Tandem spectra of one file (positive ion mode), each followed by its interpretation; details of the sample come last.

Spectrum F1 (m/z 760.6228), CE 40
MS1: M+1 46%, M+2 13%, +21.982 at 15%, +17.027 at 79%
55.055 0.05 C4H7+;
57.034 0.14 C3H5O+;
57.071 0.35 C4H9+;
60.082 0.08 C3H10N+;
67.055 0.03;
69.071 0.05 C5H9+;
71.086 0.27 C5H11+;
73.047 0.05;
81.070 0.03;
83.086 0.04 C6H11+;
85.102 0.17 C6H13+;
86.097 0.35 C5H12N+;
88.113 0.04 C5H14N+;
91.058 0.04;
95.086 0.05 C7H11+;
97.102 0.03;
98.984 0.05 H4O4P+;
125.000 0.20 C2H6O4P+;
184.073 1.00 C5H15NO4P+;
185.077 0.04;
369.326 0.02;
619.602 0.68 C41H79O3+
Call: The ion is C43H87NO7P+. RT 14.0 min.

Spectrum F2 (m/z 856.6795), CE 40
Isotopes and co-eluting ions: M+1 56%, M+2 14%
60.082 0.06 C3H10N+;
71.074 0.04;
86.097 0.28 C5H12N+;
98.984 0.03;
104.107 0.02;
125.000 0.21 C2H6O4P+;
184.073 1.00 C5H15NO4P+;
856.683 0.03 precursor
Call: The ion is C49H95NO8P+. Class: Glycerophospholipids. RT 14.0 min.

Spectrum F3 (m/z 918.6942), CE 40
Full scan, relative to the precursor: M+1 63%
71.074 0.04;
86.097 0.29 C5H12N+;
98.984 0.05 H4O4P+;
104.107 0.02;
125.000 0.20 C2H6O4P+;
184.073 1.00 C5H15NO4P+;
918.691 0.04 precursor
Call: PC 46:6, C54H96NO8P, [M+H]+; phosphatidylcholine by its class-specific fragments. Sum composition; the individual chains are not resolved. RT 14.0 min.

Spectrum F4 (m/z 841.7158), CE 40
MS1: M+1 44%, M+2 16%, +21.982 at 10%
60.082 0.05 C3H10N+;
71.074 0.04;
86.097 0.31 C5H12N+;
98.984 0.04;
104.107 0.03;
125.000 0.21 C2H6O4P+;
184.073 1.00 C5H15NO4P+
Call: [M+H]+ of SM 44:2;O2, C49H97N2O6P (rule-based lipid annotation). Only the total of carbons and double bonds is known. RT 14.0 min.

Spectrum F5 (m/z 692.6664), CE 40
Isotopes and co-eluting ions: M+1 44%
59.061 1.00 C2H7N2+;
88.112 0.03;
102.128 0.04 C6H16N+;
109.102 0.01;
262.252 0.02;
586.453 0.01
Call: Formula C43H85N3O3 ([M+H]+), rings plus double bonds: 3. No structure assigned. RT 14.0 min.

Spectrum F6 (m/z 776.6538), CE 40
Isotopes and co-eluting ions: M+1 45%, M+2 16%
60.082 0.05 C3H10N+;
71.074 0.04;
86.097 0.25 C5H12N+;
88.112 0.01;
98.985 0.03;
102.128 0.01;
104.107 0.02;
125.000 0.20 C2H6O4P+;
184.073 1.00 C5H15NO4P+;
385.273 0.02;
776.652 0.02 precursor
Call: [M+H]+ of PC O-36:0, C44H90NO7P (rule-based lipid annotation). Sum composition; the individual chains are not resolved. RT 13.9 min.

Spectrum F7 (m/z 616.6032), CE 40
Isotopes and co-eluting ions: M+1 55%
56.050 0.10 C3H6N+;
57.071 0.07 C4H9+;
67.055 0.12 C5H7+;
69.071 0.09 C5H9+;
79.055 0.12 C6H7+;
81.071 0.12 C6H9+;
82.066 0.44 C5H8N+;
88.113 0.06 C5H14N+;
89.060 0.07;
93.070 0.08 C7H9+;
95.086 0.08 C7H11+;
96.081 0.10 C6H10N+;
238.253 0.07 C16H32N+;
250.252 0.93 C17H32N+;
252.268 0.06;
262.252 0.68 C18H32N+;
264.268 1.00 C18H34N+;
268.263 0.08;
280.261 0.06;
282.278 0.11;
598.594 0.07 C41H76NO+;
616.602 0.22 precursor
Call: The ion is C41H78NO2+. RT 13.9 min.

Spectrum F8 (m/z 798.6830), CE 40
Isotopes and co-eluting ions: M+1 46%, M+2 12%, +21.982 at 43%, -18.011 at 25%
56.050 0.05 C3H6N+;
57.071 0.04;
60.081 0.02;
67.055 0.05 C5H7+;
69.070 0.02;
71.086 0.02;
79.055 0.03;
81.071 0.04 C6H9+;
82.066 0.19 C5H8N+;
86.097 0.03;
93.070 0.02;
95.086 0.03;
96.081 0.05 C6H10N+;
102.128 0.03;
252.268 0.07 C17H34N+;
264.268 1.00 C18H34N+;
282.278 0.07 C18H36NO+;
588.605 0.02;
600.605 0.07;
618.617 0.16 C41H80NO2+;
739.560 0.02;
780.672 0.07 C47H90NO7+
Call: hexosylceramide; HexCer 18:1;O2/23:0; C47H91NO8; [M+H]+. Double-bond positions are not determined. RT 13.9 min.

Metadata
Sample origin: Mus musculus
MS platform: Thermo Q Exactive Plus Orbitrap
Sample: treatment: sham surgery (control); method: positive ion mode, reversed phase C18; material: heart; genotype: Fgf21 floxed control (wild type); time: 3 days post-surgery; timepoint: 3 Days
Data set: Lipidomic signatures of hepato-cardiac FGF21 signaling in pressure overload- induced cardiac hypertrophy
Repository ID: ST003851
